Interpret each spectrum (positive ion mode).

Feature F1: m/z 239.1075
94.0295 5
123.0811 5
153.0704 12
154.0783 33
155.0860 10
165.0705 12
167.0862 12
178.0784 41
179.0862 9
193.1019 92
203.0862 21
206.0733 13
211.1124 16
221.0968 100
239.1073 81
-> The ion is C16H15O2+. Observed at 6.6 min.
Annotated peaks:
- 123.0811 = C8H11O+
- 153.0704 = C12H9+ loss of C4H6O2
- 154.0783 = C12H10+•
- 155.0860 = C12H11+ loss of C4H4O2
- 165.0705 = C13H9+ loss of C3H6O2
- 167.0862 = C13H11+ loss of C3H4O2
- 178.0784 = C14H10+•
- 179.0862 = C14H11+ loss of C2H4O2
- 193.1019 = C15H13+ loss of CH2O2
- 203.0862 = C16H11+ loss of 2 H2O
- 206.0733 = C15H10O+•
- 211.1124 = C15H15O+ loss of CO
- 221.0968 = C16H13O+ loss of H2O
- 239.1073 = C16H15O2+ precursor

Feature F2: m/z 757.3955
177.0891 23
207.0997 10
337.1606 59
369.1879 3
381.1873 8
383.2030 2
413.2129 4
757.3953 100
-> Not annotated. Observed at 6.4 min.

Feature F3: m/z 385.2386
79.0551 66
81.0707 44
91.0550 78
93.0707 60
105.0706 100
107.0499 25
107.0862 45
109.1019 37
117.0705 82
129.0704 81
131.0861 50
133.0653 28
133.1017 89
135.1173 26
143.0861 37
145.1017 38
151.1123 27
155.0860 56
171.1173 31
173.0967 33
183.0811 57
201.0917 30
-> The ion is C24H33O4+. Observed at 6.7 min.
Annotated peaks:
- 79.0551 = C6H7+
- 81.0707 = C6H9+
- 91.0550 = C7H7+
- 93.0707 = C7H9+
- 105.0706 = C8H9+
- 107.0499 = C7H7O+
- 107.0862 = C8H11+
- 109.1019 = C8H13+
- 117.0705 = C9H9+
- 129.0704 = C10H9+
- 131.0861 = C10H11+
- 133.0653 = C9H9O+
- 133.1017 = C10H13+
- 135.1173 = C10H15+
- 143.0861 = C11H11+
- 145.1017 = C11H13+
- 151.1123 = C10H15O+
- 155.0860 = C12H11+
- 171.1173 = C13H15+
- 173.0967 = C12H13O+
- 183.0811 = C13H11O+
- 201.0917 = C13H13O2+
Structure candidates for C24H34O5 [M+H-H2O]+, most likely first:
- macrolactin F, CC1CCCC=CCCC(=O)CC(O)CC=CC=CC(O)CC=CC=CC(=O)O1 (18%)
- CCC1CCCC(O)C(C)C(=O)C=CC=CCC(O)CC=CC=CC=CC(=O)O1 (5%)
- something else (77%)

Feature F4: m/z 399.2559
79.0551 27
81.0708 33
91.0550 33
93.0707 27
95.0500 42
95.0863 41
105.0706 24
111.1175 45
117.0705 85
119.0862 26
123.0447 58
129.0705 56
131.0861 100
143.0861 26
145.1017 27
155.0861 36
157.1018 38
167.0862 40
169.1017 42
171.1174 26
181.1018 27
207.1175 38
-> The ion is C25H35O4+. Observed at 6.6 min.
Annotated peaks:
- 79.0551 = C6H7+
- 81.0708 = C6H9+
- 91.0550 = C7H7+
- 93.0707 = C7H9+
- 95.0500 = C6H7O+
- 95.0863 = C7H11+
- 105.0706 = C8H9+
- 111.1175 = C8H15+
- 117.0705 = C9H9+
- 119.0862 = C9H11+
- 123.0447 = C7H7O2+
- 129.0705 = C10H9+
- 131.0861 = C10H11+
- 143.0861 = C11H11+
- 145.1017 = C11H13+
- 155.0861 = C12H11+
- 157.1018 = C12H13+
- 167.0862 = C13H11+
- 169.1017 = C13H13+
- 171.1174 = C13H15+
- 181.1018 = C14H13+
- 207.1175 = C16H15+

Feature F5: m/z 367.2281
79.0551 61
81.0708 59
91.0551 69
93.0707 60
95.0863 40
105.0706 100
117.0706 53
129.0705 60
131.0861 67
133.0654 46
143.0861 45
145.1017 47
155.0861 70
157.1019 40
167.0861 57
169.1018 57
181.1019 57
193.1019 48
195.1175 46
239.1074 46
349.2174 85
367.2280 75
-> The ion is C24H31O3+. Observed at 6.6 min.
Annotated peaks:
- 79.0551 = C6H7+
- 81.0708 = C6H9+
- 91.0551 = C7H7+
- 93.0707 = C7H9+
- 95.0863 = C7H11+
- 105.0706 = C8H9+
- 117.0706 = C9H9+
- 129.0705 = C10H9+
- 131.0861 = C10H11+
- 133.0654 = C9H9O+
- 143.0861 = C11H11+
- 145.1017 = C11H13+
- 155.0861 = C12H11+
- 157.1019 = C12H13+
- 167.0861 = C13H11+
- 169.1018 = C13H13+
- 181.1019 = C14H13+
- 193.1019 = C15H13+
- 195.1175 = C15H15+
- 239.1074 = C16H15O2+
- 349.2174 = C24H29O2+ loss of H2O
- 367.2280 = C24H31O3+ precursor

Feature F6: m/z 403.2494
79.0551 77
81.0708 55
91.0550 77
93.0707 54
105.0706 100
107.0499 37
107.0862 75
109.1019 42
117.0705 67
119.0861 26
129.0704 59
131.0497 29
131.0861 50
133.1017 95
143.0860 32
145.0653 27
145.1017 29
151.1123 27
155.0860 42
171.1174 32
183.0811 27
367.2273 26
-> C24H35O5+; most likely C24H34O5 as [M+H]+. No structure assigned. Observed at 6.7 min.
Annotated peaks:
- 79.0551 = C6H7+
- 81.0708 = C6H9+
- 91.0550 = C7H7+
- 93.0707 = C7H9+
- 105.0706 = C8H9+
- 107.0499 = C7H7O+
- 107.0862 = C8H11+
- 109.1019 = C8H13+
- 117.0705 = C9H9+
- 119.0861 = C9H11+
- 129.0704 = C10H9+
- 131.0497 = C9H7O+
- 131.0861 = C10H11+
- 133.1017 = C10H13+
- 143.0860 = C11H11+
- 145.0653 = C10H9O+
- 145.1017 = C11H13+
- 151.1123 = C10H15O+
- 155.0860 = C12H11+
- 171.1174 = C13H15+
- 183.0811 = C13H11O+
- 367.2273 = C24H31O3+ loss of 2 H2O
Structure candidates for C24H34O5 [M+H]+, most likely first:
- Macrolactin A, CC1CCCC=CC=CC(O)CC(O)CC=CC=CC(O)CC=CC=CC(=O)O1 (16%)
- something else (84%)

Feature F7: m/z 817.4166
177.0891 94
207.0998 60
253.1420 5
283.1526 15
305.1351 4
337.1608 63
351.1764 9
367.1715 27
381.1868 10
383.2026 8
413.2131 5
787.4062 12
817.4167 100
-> Unassigned. Observed at 6.7 min.

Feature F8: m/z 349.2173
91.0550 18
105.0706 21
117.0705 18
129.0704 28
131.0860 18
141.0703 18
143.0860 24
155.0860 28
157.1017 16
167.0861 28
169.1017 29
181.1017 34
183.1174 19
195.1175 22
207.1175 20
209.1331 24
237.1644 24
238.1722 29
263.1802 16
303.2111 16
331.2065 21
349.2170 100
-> The ion is C24H29O2+. Observed at 6.5 min.
Annotated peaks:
- 91.0550 = C7H7+
- 105.0706 = C8H9+
- 117.0705 = C9H9+
- 129.0704 = C10H9+
- 131.0860 = C10H11+
- 141.0703 = C11H9+
- 143.0860 = C11H11+
- 155.0860 = C12H11+
- 157.1017 = C12H13+
- 167.0861 = C13H11+
- 169.1017 = C13H13+
- 181.1017 = C14H13+
- 183.1174 = C14H15+
- 195.1175 = C15H15+
- 207.1175 = C16H15+
- 209.1331 = C16H17+
- 237.1644 = C18H21+
- 238.1722 = C18H22+•
- 263.1802 = C20H23+ loss of C4H6O2
- 303.2111 = C23H27+ loss of CH2O2
- 331.2065 = C24H27O+ loss of H2O
- 349.2170 = C24H29O2+ precursor

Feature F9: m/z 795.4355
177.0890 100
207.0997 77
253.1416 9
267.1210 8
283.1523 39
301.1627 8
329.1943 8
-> No confident match or formula. Observed at 6.7 min.

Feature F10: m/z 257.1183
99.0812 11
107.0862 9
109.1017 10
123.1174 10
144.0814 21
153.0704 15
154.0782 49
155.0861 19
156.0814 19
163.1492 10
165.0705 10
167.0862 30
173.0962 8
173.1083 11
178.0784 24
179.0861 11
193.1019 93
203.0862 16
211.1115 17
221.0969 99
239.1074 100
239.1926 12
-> The ion is C16H17O3+. Observed at 6.4 min.
Annotated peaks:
- 99.0812 = C6H11O+
- 107.0862 = C8H11+
- 109.1017 = C8H13+
- 153.0704 = C12H9+
- 154.0782 = C12H10+•
- 155.0861 = C12H11+
- 165.0705 = C13H9+ loss of C3H8O3
- 167.0862 = C13H11+ loss of C3H6O3
- 173.0962 = C12H13O+ loss of C4H4O2
- 178.0784 = C14H10+•
- 179.0861 = C14H11+ loss of C2H6O3
- 193.1019 = C15H13+ loss of CH2O2 + H2O
- 203.0862 = C16H11+ loss of 3 H2O
- 221.0969 = C16H13O+ loss of 2 H2O
- 239.1074 = C16H15O2+ loss of H2O

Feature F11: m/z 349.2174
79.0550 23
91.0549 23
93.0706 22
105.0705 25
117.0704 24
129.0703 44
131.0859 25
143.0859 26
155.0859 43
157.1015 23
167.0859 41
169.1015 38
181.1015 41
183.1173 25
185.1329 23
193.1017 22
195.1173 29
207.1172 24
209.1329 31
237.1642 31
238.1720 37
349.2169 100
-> The ion is C24H29O2+. Observed at 6.6 min.
Annotated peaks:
- 79.0550 = C6H7+
- 91.0549 = C7H7+
- 93.0706 = C7H9+
- 105.0705 = C8H9+
- 117.0704 = C9H9+
- 129.0703 = C10H9+
- 131.0859 = C10H11+
- 143.0859 = C11H11+
- 155.0859 = C12H11+
- 157.1015 = C12H13+
- 167.0859 = C13H11+
- 169.1015 = C13H13+
- 181.1015 = C14H13+
- 183.1173 = C14H15+
- 185.1329 = C14H17+
- 193.1017 = C15H13+
- 195.1173 = C15H15+
- 207.1172 = C16H15+
- 209.1329 = C16H17+
- 237.1642 = C18H21+
- 238.1720 = C18H22+•
- 349.2169 = C24H29O2+ precursor

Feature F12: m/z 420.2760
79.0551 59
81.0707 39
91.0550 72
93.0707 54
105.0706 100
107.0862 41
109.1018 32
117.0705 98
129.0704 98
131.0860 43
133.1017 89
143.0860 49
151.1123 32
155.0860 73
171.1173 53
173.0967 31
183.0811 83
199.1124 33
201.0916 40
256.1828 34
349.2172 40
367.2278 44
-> The ion is C24H38NO5+. Observed at 6.6 min.
Annotated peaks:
- 79.0551 = C6H7+
- 81.0707 = C6H9+
- 91.0550 = C7H7+
- 93.0707 = C7H9+
- 105.0706 = C8H9+
- 107.0862 = C8H11+
- 109.1018 = C8H13+
- 117.0705 = C9H9+
- 129.0704 = C10H9+
- 131.0860 = C10H11+
- 133.1017 = C10H13+
- 143.0860 = C11H11+
- 151.1123 = C10H15O+
- 155.0860 = C12H11+
- 171.1173 = C13H15+
- 173.0967 = C12H13O+
- 183.0811 = C13H11O+
- 199.1124 = C14H15O+
- 201.0916 = C13H13O2+
- 256.1828 = C18H24O+•
- 349.2172 = C24H29O2+ loss of H9NO3
- 367.2278 = C24H31O3+ loss of 2 H2O + NH3

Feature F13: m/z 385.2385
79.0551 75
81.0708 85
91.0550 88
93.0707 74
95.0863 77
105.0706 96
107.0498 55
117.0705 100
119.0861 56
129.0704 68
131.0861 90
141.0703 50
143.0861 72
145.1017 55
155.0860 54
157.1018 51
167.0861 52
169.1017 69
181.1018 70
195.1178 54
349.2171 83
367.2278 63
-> The ion is C24H33O4+. Observed at 6.5 min.
Annotated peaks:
- 79.0551 = C6H7+
- 81.0708 = C6H9+
- 91.0550 = C7H7+
- 93.0707 = C7H9+
- 95.0863 = C7H11+
- 105.0706 = C8H9+
- 107.0498 = C7H7O+
- 117.0705 = C9H9+
- 119.0861 = C9H11+
- 129.0704 = C10H9+
- 131.0861 = C10H11+
- 141.0703 = C11H9+
- 143.0861 = C11H11+
- 145.1017 = C11H13+
- 155.0860 = C12H11+
- 157.1018 = C12H13+
- 167.0861 = C13H11+
- 169.1017 = C13H13+
- 181.1018 = C14H13+
- 195.1178 = C15H15+
- 349.2171 = C24H29O2+ loss of 2 H2O
- 367.2278 = C24H31O3+ loss of H2O

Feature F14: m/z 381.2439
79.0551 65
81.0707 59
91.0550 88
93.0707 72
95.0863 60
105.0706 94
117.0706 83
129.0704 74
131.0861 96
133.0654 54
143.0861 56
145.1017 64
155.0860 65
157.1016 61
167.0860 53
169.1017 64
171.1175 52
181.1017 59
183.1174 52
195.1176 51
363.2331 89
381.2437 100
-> The ion is C25H33O3+. Observed at 6.6 min.
Annotated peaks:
- 79.0551 = C6H7+
- 81.0707 = C6H9+
- 91.0550 = C7H7+
- 93.0707 = C7H9+
- 95.0863 = C7H11+
- 105.0706 = C8H9+
- 117.0706 = C9H9+
- 129.0704 = C10H9+
- 131.0861 = C10H11+
- 133.0654 = C9H9O+
- 143.0861 = C11H11+
- 145.1017 = C11H13+
- 155.0860 = C12H11+
- 157.1016 = C12H13+
- 167.0860 = C13H11+
- 169.1017 = C13H13+
- 171.1175 = C13H15+
- 181.1017 = C14H13+
- 183.1174 = C14H15+
- 195.1176 = C15H15+
- 363.2331 = C25H31O2+ loss of H2O
- 381.2437 = C25H33O3+ precursor

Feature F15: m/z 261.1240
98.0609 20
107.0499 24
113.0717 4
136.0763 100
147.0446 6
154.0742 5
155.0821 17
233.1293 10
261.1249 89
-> Level 3: C14H16N2O3 | [M+H]+ | cyclo(tyrosyl-prolyl) or isomer | O=C1C(Cc2ccc(O)cc2)N=C(O)C2CCCN12. Belongs to Carboxylic acids and derivatives. Observed at 6.6 min.
Annotated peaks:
- 98.0609 = C5H8NO+
- 107.0499 = C7H7O+
- 113.0717 = C5H9N2O+
- 136.0763 = C8H10NO+
- 147.0446 = C9H7O2+
- 155.0821 = C7H11N2O2+
- 233.1293 = C13H17N2O2+ loss of CO
- 261.1249 = C14H17N2O3+ precursor

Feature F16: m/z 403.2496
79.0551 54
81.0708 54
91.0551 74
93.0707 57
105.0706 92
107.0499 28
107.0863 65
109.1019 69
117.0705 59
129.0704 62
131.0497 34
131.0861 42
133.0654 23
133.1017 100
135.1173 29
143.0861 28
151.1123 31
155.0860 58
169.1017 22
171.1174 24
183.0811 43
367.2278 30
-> C24H35O5+; most likely C24H34O5 as [M+H]+. No structure assigned. Observed at 6.6 min.
Annotated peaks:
- 79.0551 = C6H7+
- 81.0708 = C6H9+
- 91.0551 = C7H7+
- 93.0707 = C7H9+
- 105.0706 = C8H9+
- 107.0499 = C7H7O+
- 107.0863 = C8H11+
- 109.1019 = C8H13+
- 117.0705 = C9H9+
- 129.0704 = C10H9+
- 131.0497 = C9H7O+
- 131.0861 = C10H11+
- 133.0654 = C9H9O+
- 133.1017 = C10H13+
- 135.1173 = C10H15+
- 143.0861 = C11H11+
- 151.1123 = C10H15O+
- 155.0860 = C12H11+
- 169.1017 = C13H13+
- 171.1174 = C13H15+
- 183.0811 = C13H11O+
- 367.2278 = C24H31O3+ loss of 2 H2O
Structure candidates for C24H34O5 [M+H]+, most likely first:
- Macrolactin A, CC1CCCC=CC=CC(O)CC(O)CC=CC=CC(O)CC=CC=CC(=O)O1 (16%)
- something else (84%)

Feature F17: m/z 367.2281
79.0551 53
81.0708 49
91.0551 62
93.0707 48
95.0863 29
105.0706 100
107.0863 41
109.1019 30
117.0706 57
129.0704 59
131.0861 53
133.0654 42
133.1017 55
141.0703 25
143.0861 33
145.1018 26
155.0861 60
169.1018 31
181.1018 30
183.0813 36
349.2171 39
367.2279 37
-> The ion is C24H31O3+. Observed at 6.7 min.
Annotated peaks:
- 79.0551 = C6H7+
- 81.0708 = C6H9+
- 91.0551 = C7H7+
- 93.0707 = C7H9+
- 95.0863 = C7H11+
- 105.0706 = C8H9+
- 107.0863 = C8H11+
- 109.1019 = C8H13+
- 117.0706 = C9H9+
- 129.0704 = C10H9+
- 131.0861 = C10H11+
- 133.0654 = C9H9O+
- 133.1017 = C10H13+
- 141.0703 = C11H9+
- 143.0861 = C11H11+
- 145.1018 = C11H13+
- 155.0861 = C12H11+
- 169.1018 = C13H13+
- 181.1018 = C14H13+
- 183.0813 = C13H11O+
- 349.2171 = C24H29O2+ loss of H2O
- 367.2279 = C24H31O3+ precursor

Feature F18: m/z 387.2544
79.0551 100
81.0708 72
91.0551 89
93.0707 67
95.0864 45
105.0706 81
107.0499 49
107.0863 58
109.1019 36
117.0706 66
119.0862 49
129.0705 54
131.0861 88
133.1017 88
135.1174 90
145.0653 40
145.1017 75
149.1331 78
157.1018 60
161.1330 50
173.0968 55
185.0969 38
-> The ion is C24H35O4+. Observed at 6.7 min.
Annotated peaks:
- 79.0551 = C6H7+
- 81.0708 = C6H9+
- 91.0551 = C7H7+
- 93.0707 = C7H9+
- 95.0864 = C7H11+
- 105.0706 = C8H9+
- 107.0499 = C7H7O+
- 107.0863 = C8H11+
- 109.1019 = C8H13+
- 117.0706 = C9H9+
- 119.0862 = C9H11+
- 129.0705 = C10H9+
- 131.0861 = C10H11+
- 133.1017 = C10H13+
- 135.1174 = C10H15+
- 145.0653 = C10H9O+
- 145.1017 = C11H13+
- 149.1331 = C11H17+
- 157.1018 = C12H13+
- 161.1330 = C12H17+
- 173.0968 = C12H13O+
- 185.0969 = C13H13O+

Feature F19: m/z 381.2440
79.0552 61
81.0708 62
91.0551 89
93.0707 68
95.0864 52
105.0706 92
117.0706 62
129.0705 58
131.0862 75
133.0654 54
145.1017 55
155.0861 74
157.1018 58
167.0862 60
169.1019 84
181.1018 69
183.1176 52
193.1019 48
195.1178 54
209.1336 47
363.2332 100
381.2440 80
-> The ion is C25H33O3+. Observed at 6.7 min.
Annotated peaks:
- 79.0552 = C6H7+
- 81.0708 = C6H9+
- 91.0551 = C7H7+
- 93.0707 = C7H9+
- 95.0864 = C7H11+
- 105.0706 = C8H9+
- 117.0706 = C9H9+
- 129.0705 = C10H9+
- 131.0862 = C10H11+
- 133.0654 = C9H9O+
- 145.1017 = C11H13+
- 155.0861 = C12H11+
- 157.1018 = C12H13+
- 167.0862 = C13H11+
- 169.1019 = C13H13+
- 181.1018 = C14H13+
- 183.1176 = C14H15+
- 193.1019 = C15H13+
- 195.1178 = C15H15+
- 209.1336 = C16H17+
- 363.2332 = C25H31O2+ loss of H2O
- 381.2440 = C25H33O3+ precursor

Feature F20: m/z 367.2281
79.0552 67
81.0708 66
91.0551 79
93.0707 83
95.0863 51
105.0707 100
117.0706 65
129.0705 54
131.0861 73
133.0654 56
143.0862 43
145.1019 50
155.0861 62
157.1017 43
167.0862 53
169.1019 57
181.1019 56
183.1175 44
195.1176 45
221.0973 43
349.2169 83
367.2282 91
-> The ion is C24H31O3+. Observed at 6.4 min.
Annotated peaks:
- 79.0552 = C6H7+
- 81.0708 = C6H9+
- 91.0551 = C7H7+
- 93.0707 = C7H9+
- 95.0863 = C7H11+
- 105.0707 = C8H9+
- 117.0706 = C9H9+
- 129.0705 = C10H9+
- 131.0861 = C10H11+
- 133.0654 = C9H9O+
- 143.0862 = C11H11+
- 145.1019 = C11H13+
- 155.0861 = C12H11+
- 157.1017 = C12H13+
- 167.0862 = C13H11+
- 169.1019 = C13H13+
- 181.1019 = C14H13+
- 183.1175 = C14H15+
- 195.1176 = C15H15+
- 221.0973 = C16H13O+
- 349.2169 = C24H29O2+ loss of H2O
- 367.2282 = C24H31O3+ precursor

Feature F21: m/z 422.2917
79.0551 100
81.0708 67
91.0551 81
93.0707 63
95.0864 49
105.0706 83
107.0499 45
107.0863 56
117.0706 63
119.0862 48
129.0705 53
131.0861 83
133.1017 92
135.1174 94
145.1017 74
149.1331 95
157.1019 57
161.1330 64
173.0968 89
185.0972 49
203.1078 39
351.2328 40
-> The ion is C24H40NO5+. Observed at 6.7 min.
Annotated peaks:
- 79.0551 = C6H7+
- 81.0708 = C6H9+
- 91.0551 = C7H7+
- 93.0707 = C7H9+
- 95.0864 = C7H11+
- 105.0706 = C8H9+
- 107.0499 = C7H7O+
- 107.0863 = C8H11+
- 117.0706 = C9H9+
- 119.0862 = C9H11+
- 129.0705 = C10H9+
- 131.0861 = C10H11+
- 133.1017 = C10H13+
- 135.1174 = C10H15+
- 145.1017 = C11H13+
- 149.1331 = C11H17+
- 157.1019 = C12H13+
- 161.1330 = C12H17+
- 173.0968 = C12H13O+
- 185.0972 = C13H13O+
- 203.1078 = C13H15O2+
- 351.2328 = C24H31O2+ loss of H9NO3

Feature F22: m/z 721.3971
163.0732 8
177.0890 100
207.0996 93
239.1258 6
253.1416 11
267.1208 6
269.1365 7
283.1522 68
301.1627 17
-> Unassigned. Observed at 6.7 min.

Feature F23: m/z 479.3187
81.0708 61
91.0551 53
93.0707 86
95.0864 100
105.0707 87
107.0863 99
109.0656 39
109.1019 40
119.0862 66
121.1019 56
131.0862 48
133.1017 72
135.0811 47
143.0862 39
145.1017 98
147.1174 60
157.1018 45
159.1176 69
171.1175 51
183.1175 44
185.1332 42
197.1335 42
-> Level 3: related to the [M+H]+ ion of terpestacin, CC1=CCC2(C)C(=O)C(=O)C(=C(C)CO)C2CCC(C)C(O)CCC(C)=CCC1, with +C6H4 (+76.0313 Da). Formula C31H42O4, [M+H]+. The link is tentative. Observed at 6.6 min.
Annotated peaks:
- 81.0708 = C6H9+
- 91.0551 = C7H7+
- 93.0707 = C7H9+
- 95.0864 = C7H11+
- 105.0707 = C8H9+
- 107.0863 = C8H11+
- 109.1019 = C8H13+
- 119.0862 = C9H11+
- 121.1019 = C9H13+
- 131.0862 = C10H11+
- 133.1017 = C10H13+
- 135.0811 = C9H11O+
- 143.0862 = C11H11+
- 145.1017 = C11H13+
- 147.1174 = C11H15+
- 157.1018 = C12H13+
- 159.1176 = C12H15+
- 171.1175 = C13H15+
- 183.1175 = C14H15+
- 185.1332 = C14H17+
- 197.1335 = C15H17+

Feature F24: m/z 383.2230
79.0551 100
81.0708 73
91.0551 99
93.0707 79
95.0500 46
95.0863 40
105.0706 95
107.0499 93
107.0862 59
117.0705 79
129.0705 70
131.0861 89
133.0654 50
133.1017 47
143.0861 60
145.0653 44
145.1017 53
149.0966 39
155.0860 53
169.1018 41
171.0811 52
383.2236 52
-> Level 3: related to the [M+H]+ ion of Bufarenogin, CC12CCC(O)CC1CCC1C2C(=O)C(O)C2(C)C(c3ccc(=O)oc3)CCC12O, with -H2O2 (-34.0055 Da). Formula C24H30O4, [M+H]+. The formula is firmer than the structure. Observed at 6.5 min.
Annotated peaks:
- 79.0551 = C6H7+
- 81.0708 = C6H9+
- 91.0551 = C7H7+
- 93.0707 = C7H9+
- 95.0500 = C6H7O+
- 95.0863 = C7H11+
- 105.0706 = C8H9+
- 107.0499 = C7H7O+
- 107.0862 = C8H11+
- 117.0705 = C9H9+
- 129.0705 = C10H9+
- 131.0861 = C10H11+
- 133.0654 = C9H9O+
- 133.1017 = C10H13+
- 143.0861 = C11H11+
- 145.0653 = C10H9O+
- 145.1017 = C11H13+
- 149.0966 = C10H13O+
- 155.0860 = C12H11+
- 169.1018 = C13H13+
- 171.0811 = C12H11O+
- 383.2236 = C24H31O4+ precursor

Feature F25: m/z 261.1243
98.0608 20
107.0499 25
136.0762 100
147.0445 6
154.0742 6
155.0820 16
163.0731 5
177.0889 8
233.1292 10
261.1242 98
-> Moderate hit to cyclo(tyrosyl-prolyl), O=C1C(Cc2ccc(O)cc2)N=C(O)C2CCCN12; C14H16N2O3 as [M+H]+. The formula is firmer than the structure. Class: Organic acids and derivatives / Carboxylic acids and derivatives. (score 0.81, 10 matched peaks). Observed at 6.5 min.
Annotated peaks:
- 98.0608 = C5H8NO+
- 107.0499 = C7H7O+
- 136.0762 = C8H10NO+
- 147.0445 = C9H7O2+
- 155.0820 = C7H11N2O2+
- 233.1292 = C13H17N2O2+ loss of CO
- 261.1242 = C14H17N2O3+ precursor

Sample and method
Organisms in the study include: Epicoccum, Bacillus
Instrument: Q Exactive
Preparation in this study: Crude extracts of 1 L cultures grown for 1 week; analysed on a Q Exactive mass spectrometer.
Run details: time: 1 week; material: crude extract of culture
Dataset: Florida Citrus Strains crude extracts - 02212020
